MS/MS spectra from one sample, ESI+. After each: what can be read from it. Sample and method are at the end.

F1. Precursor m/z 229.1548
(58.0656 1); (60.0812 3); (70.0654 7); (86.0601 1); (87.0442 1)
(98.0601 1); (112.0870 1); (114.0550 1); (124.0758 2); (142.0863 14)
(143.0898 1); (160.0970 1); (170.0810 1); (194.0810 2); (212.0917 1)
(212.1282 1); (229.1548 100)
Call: Ion formula C11H21N2O3+; adduct and structure open. Retention time: 0.3 min.

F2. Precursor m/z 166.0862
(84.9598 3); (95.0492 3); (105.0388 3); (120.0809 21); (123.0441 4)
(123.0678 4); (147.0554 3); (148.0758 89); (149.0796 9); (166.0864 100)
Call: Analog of 2-Aminobenzoic acid (Nc1ccccc1C(=O)O); mass difference +28.0313, +C2H4. Formula C9H11NO2, [M+H]+. Treat the relationship as a lead only. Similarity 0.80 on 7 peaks. Retention time: 0.4 min.

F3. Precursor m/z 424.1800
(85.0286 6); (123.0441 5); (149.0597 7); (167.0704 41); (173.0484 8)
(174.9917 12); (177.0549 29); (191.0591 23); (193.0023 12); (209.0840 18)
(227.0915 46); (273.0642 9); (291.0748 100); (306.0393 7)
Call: Ion formula C17H30NO11+; adduct and structure open. Retention time: 0.4 min.

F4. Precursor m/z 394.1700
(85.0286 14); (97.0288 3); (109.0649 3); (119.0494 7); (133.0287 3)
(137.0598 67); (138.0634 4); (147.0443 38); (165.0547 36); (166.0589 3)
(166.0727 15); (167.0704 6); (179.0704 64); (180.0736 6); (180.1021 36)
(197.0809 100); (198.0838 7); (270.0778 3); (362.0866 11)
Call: Ion formula C16H28NO10+; adduct and structure open. Retention time: 0.4 min.

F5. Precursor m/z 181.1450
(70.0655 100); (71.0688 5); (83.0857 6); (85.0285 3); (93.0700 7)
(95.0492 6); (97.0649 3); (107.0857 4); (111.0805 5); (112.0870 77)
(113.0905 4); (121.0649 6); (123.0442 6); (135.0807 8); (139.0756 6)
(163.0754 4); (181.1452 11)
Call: Ion formula C9H17N4+; adduct and structure open. Another ion of the same compound would help confirm this. Retention time: 0.6 min.

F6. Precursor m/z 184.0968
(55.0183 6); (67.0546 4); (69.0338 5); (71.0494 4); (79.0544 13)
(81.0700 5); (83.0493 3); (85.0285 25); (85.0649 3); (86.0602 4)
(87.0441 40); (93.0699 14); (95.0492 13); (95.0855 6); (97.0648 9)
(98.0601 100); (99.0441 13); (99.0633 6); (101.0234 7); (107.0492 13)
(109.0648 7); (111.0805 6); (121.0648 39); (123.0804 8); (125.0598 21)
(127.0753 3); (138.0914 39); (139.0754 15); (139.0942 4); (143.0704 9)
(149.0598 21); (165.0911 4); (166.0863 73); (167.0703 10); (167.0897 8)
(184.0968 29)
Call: Ion formula C9H14NO3+; adduct and structure open. Retention time: 0.7 min.

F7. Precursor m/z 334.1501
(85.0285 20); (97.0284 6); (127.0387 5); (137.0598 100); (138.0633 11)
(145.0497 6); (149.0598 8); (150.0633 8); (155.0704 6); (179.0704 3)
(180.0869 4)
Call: 2-Hydroxy-4-(2-hydroxyethyl)phenyl-beta-D-glucopyranoside, C14H20O8, [M+NH4]+, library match (level 2). SMILES OCCc1ccc(OC2OC(CO)C(O)C(O)C2O)c(O)c1 Stereochemistry is not determined. (Organooxygen compounds). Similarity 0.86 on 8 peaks. Retention time: 0.7 min.

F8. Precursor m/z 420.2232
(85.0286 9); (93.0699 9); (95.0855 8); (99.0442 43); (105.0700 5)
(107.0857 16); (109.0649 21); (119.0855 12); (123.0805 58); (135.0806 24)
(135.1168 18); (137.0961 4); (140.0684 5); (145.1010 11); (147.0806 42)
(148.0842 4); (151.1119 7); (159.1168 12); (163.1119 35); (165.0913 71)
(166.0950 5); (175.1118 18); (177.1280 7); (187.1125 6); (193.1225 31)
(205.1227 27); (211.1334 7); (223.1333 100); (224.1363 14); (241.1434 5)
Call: Likely formula C19H30O9 ([M+NH4]+, ion C19H34NO9+). Retention time: 0.7 min.

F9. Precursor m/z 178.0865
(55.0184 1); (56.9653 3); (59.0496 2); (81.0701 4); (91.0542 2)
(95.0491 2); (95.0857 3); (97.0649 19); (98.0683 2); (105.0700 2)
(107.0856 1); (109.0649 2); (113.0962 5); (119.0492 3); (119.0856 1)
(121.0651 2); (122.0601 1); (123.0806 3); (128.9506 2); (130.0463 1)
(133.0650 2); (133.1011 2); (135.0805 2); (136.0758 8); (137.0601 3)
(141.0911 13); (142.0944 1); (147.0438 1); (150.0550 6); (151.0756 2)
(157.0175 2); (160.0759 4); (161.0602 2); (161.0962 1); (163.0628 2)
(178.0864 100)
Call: Ion formula C10H12NO2+; adduct and structure open. Retention time: 0.7 min.

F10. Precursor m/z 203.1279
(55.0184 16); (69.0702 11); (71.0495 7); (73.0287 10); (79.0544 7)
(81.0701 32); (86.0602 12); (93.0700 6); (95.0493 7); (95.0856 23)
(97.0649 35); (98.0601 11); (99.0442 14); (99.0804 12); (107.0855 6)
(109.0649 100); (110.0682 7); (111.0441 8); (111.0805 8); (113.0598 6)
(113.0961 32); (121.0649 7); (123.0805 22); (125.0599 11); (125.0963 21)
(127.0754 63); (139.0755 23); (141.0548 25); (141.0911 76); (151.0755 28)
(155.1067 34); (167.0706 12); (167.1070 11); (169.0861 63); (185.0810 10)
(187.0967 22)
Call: Likely formula C10H18O4 ([M+H]+, ion C10H19O4+). Retention time: 0.8 min.

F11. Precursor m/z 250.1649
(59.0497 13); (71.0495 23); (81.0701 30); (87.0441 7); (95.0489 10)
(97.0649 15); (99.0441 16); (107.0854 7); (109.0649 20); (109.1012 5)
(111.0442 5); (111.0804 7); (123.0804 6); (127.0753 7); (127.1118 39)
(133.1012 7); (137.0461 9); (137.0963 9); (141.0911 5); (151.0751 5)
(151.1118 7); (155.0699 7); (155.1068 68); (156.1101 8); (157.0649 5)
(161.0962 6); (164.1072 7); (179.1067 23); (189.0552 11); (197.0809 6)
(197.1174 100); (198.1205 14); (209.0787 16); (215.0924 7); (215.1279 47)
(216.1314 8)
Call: Likely formula C11H20O5 ([M+NH4]+, ion C11H24NO5+). Retention time: 0.8 min.

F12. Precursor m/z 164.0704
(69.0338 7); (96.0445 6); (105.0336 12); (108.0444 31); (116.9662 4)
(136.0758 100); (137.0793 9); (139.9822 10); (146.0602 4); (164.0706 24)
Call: Ion formula C9H10NO2+; adduct and structure open. Retention time: 0.8 min.

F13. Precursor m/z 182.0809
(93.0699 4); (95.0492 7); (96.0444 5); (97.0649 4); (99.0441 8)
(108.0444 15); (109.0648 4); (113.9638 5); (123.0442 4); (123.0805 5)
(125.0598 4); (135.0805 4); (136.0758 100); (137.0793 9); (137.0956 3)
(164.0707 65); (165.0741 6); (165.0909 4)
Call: Likely formula C9H11NO3 ([M+H]+, ion C9H12NO3+). Retention time: 0.8 min.

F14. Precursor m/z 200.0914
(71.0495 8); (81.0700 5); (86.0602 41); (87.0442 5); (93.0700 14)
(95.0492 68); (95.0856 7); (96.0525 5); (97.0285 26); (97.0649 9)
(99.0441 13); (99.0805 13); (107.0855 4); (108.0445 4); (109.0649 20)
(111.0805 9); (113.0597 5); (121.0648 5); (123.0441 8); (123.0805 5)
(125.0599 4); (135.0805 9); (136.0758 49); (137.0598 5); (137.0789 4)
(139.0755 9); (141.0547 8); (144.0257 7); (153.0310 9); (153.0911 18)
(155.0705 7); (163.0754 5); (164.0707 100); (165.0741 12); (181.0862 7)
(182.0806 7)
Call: Tentative composition C9H14NO4+. Retention time: 0.8 min.

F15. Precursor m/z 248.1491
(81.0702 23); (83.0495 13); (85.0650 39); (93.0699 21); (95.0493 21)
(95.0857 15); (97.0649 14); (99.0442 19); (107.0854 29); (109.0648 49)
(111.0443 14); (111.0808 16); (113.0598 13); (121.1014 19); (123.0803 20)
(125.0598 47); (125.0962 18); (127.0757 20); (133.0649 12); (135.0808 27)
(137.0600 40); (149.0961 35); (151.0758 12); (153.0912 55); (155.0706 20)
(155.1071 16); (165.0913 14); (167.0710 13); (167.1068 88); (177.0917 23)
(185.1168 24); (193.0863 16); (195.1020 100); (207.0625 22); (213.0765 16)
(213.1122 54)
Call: Likely formula C11H18O5 ([M+NH4]+, ion C11H22NO5+). Retention time: 0.9 min.

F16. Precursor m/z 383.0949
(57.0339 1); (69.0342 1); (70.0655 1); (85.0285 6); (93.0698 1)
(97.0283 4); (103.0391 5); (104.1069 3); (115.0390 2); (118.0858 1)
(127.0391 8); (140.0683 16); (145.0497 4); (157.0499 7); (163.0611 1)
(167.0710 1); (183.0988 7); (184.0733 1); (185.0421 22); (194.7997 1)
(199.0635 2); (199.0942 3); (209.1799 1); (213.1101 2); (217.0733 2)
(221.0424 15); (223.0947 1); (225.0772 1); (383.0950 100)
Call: Likely formula C15H20O10 ([M+Na]+, ion C15H20NaO10+). Retention time: 0.9 min.
Ranked candidates for C15H20O10 [M+Na]+: Glucosyringic acid, COc1cc(C(=O)O)cc(OC)c1OC1OC(CO)C(O)C(O)C1O: 6%; Benzoic acid + 1O, 2MeO, O-Hex, COc1cc(C(=O)OC2OC(CO)C(O)C(O)C2O)cc(OC)c1O: 4%; none of these: 90%

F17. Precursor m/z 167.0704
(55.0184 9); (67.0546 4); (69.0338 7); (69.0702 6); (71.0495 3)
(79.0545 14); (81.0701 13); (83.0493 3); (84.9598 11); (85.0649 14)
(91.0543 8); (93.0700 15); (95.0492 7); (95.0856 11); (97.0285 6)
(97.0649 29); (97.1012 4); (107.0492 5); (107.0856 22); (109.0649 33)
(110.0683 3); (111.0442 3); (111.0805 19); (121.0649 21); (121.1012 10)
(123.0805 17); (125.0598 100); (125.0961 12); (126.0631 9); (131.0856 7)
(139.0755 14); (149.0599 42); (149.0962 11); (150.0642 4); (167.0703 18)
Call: Ion formula C9H11O3+; adduct and structure open. Retention time: 1.0 min.

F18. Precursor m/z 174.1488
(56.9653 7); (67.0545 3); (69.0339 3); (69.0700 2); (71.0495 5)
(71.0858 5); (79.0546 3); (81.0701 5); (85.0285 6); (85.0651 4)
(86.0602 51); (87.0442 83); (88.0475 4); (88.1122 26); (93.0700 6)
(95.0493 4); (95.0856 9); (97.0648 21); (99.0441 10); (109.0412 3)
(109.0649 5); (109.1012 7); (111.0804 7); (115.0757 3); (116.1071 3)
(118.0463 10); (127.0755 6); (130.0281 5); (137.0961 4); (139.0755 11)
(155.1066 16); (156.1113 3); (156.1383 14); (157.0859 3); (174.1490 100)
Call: Likely formula C9H19NO2 ([M+H]+, ion C9H20NO2+). Retention time: 1.0 min.
Ranked candidates for C9H19NO2 [M+H]+: 4-(pentylamino)butanoic acid, CCCCCNCCCC(=O)O: 37%; 4-(3-methylbutylamino)butanoic acid, CC(C)CCNCCCC(=O)O: 5%; 4-(2-methylbutylamino)butanoic acid, CCC(C)CNCCCC(=O)O: 4%; none of these: 54%

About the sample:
Source: Homo sapiens
Mass spectrometer: Q Exactive
Study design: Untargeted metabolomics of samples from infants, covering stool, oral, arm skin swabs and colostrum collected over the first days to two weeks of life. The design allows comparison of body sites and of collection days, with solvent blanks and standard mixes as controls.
Time: day 7
Method: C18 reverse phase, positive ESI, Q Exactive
Extract: ethanol-water (9:1)
Material: oral cavity swab
Accession: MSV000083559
